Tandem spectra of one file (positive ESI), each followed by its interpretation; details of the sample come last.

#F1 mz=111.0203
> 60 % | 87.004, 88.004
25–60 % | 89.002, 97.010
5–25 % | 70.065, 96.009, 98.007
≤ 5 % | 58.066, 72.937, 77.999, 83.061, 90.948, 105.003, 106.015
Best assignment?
No confident match or formula. It comes off at 5.9 min.

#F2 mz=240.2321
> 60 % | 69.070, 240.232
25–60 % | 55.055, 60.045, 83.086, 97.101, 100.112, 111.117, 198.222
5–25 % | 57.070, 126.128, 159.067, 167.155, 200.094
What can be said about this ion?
Ion formula C15H30NO+; adduct and structure open. It comes off at 8.2 min.
Annotated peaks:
55.055 = C4H7+
57.070 = C4H9+
60.045 = C2H6NO+
69.070 = C5H9+
83.086 = C6H11+
97.101 = C7H13+
100.112 = C6H14N+
111.117 = C8H15+
126.128 = C8H16N+
198.222 = C13H28N+
240.232 = precursor

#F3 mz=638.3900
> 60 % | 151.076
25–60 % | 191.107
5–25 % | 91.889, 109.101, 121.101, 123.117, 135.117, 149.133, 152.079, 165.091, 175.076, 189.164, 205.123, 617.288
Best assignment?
C34H56NO10+; most likely C34H52O10 as [M+NH4]+. No structure assigned. Class: Prenol lipids. It comes off at 4.8 min.
Annotated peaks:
109.101 = C8H13+
121.101 = C9H13+
123.117 = C9H15+
135.117 = C10H15+
149.133 = C11H17+
151.076 = C9H11O2+
165.091 = C10H13O2+
175.076 = C11H11O2+
189.164 = C14H21+
191.107 = C12H15O2+
205.123 = C13H17O2+

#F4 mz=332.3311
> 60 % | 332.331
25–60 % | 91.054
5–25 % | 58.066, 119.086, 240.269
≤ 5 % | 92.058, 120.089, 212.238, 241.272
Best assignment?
Ion formula C23H42N+; adduct and structure open. Class: Benzene and substituted derivatives. It comes off at 5.5 min.
Annotated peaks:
58.066 = C3H8N+
91.054 = C7H7+
119.086 = C9H11+
240.269 = C16H34N+
332.331 = precursor

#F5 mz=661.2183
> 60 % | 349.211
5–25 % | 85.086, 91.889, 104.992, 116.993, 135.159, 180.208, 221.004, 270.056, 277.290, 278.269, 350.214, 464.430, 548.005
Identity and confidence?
No annotation. It comes off at 5.5 min.

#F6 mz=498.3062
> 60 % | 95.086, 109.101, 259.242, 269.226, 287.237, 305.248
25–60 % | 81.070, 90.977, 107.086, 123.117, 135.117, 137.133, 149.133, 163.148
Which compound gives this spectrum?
C26H44NO8+; most likely C26H40O8 as [M+NH4]+. No structure assigned. It comes off at 5.5 min.
Annotated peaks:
81.070 = C6H9+
95.086 = C7H11+
107.086 = C8H11+
109.101 = C8H13+
123.117 = C9H15+
135.117 = C10H15+
137.133 = C10H17+
149.133 = C11H17+
163.148 = C12H19+
259.242 = C19H31+
269.226 = C20H29+
287.237 = C20H31O+
305.248 = C20H33O2+

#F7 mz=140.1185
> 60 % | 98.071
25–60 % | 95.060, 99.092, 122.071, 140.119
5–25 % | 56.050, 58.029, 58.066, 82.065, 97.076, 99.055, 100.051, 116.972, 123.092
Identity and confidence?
Ion formula C7H14N3+; adduct and structure open. It comes off at 8.2 min.
Annotated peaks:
56.050 = C3H6N+
58.066 = C3H8N+
82.065 = C5H8N+
95.060 = C5H7N2+
97.076 = C5H9N2+
98.071 = C4H8N3+
99.092 = C5H11N2+
123.092 = C7H11N2+
140.119 = precursor

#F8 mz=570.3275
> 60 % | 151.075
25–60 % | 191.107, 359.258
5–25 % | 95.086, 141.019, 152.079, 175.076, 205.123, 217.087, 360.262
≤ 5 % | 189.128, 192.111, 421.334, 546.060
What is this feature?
C29H48NO10+; most likely C29H44O10 as [M+NH4]+. No structure assigned. It comes off at 4.7 min.
Annotated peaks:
95.086 = C7H11+
141.019 = C6H5O4+
151.075 = C9H11O2+
175.076 = C11H11O2+
191.107 = C12H15O2+
205.123 = C13H17O2+
217.087 = C13H13O3+
359.258 = C23H35O3+

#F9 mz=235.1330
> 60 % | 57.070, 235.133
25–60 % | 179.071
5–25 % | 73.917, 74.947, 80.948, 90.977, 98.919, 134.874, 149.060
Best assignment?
Ion formula C14H19O3+; adduct and structure open. It comes off at 4.6 min.
Annotated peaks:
57.070 = C4H9+
149.060 = C9H9O2+
179.071 = C10H11O3+
235.133 = precursor

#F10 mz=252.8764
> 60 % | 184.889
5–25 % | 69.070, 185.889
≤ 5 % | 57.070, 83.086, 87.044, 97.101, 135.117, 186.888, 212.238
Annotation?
No annotation. It comes off at 6.7 min.

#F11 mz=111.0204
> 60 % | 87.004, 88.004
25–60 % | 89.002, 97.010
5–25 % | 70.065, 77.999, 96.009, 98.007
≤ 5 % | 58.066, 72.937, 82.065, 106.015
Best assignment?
Unassigned. It comes off at 6.1 min.

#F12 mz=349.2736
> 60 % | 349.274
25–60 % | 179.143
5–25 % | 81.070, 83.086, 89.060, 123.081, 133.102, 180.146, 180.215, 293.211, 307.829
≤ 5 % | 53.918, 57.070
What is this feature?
C22H37O3+; most likely C22H36O3 as [M+H]+. No structure assigned. It comes off at 5.9 min.
Chance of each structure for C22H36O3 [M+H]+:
12,15-Epoxy-13,14-dimethyleicosa-10,12,14-trienoic acid, CCCCCc1oc(C=CCCCCCCCCC(=O)O)c(C)c1C (0.50)
10-(4-octylfuran-3-yl)dec-8-enoic acid, CCCCCCCCc1cocc1CC=CCCCCCCC(=O)O (0.04)
something else (0.46)
Annotated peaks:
57.070 = C4H9+
81.070 = C6H9+
83.086 = C6H11+
123.081 = C8H11O+
133.102 = C10H13+
179.143 = C12H19O+
293.211 = C18H29O3+
349.274 = precursor

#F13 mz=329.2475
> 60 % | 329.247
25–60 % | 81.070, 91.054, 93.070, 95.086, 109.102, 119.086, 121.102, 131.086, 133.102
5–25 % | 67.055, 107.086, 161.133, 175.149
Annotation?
Ion formula C22H33O2+; adduct and structure open. Class: Fatty Acyls. It comes off at 6.5 min.
Annotated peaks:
67.055 = C5H7+
81.070 = C6H9+
91.054 = C7H7+
93.070 = C7H9+
95.086 = C7H11+
107.086 = C8H11+
109.102 = C8H13+
119.086 = C9H11+
121.102 = C9H13+
131.086 = C10H11+
133.102 = C10H13+
161.133 = C12H17+
175.149 = C13H19+
329.247 = precursor

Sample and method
Organism: Mus musculus
Acquired on: Q Exactive
Preparation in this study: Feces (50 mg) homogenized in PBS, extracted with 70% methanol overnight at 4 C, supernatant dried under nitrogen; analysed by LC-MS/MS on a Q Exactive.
Sample: material: feces; treatment: mono-colonized with Campylobacter jejuni
Project: Mono-Colonized GF Reporter Mice
Tags: Germ-free, Mouse
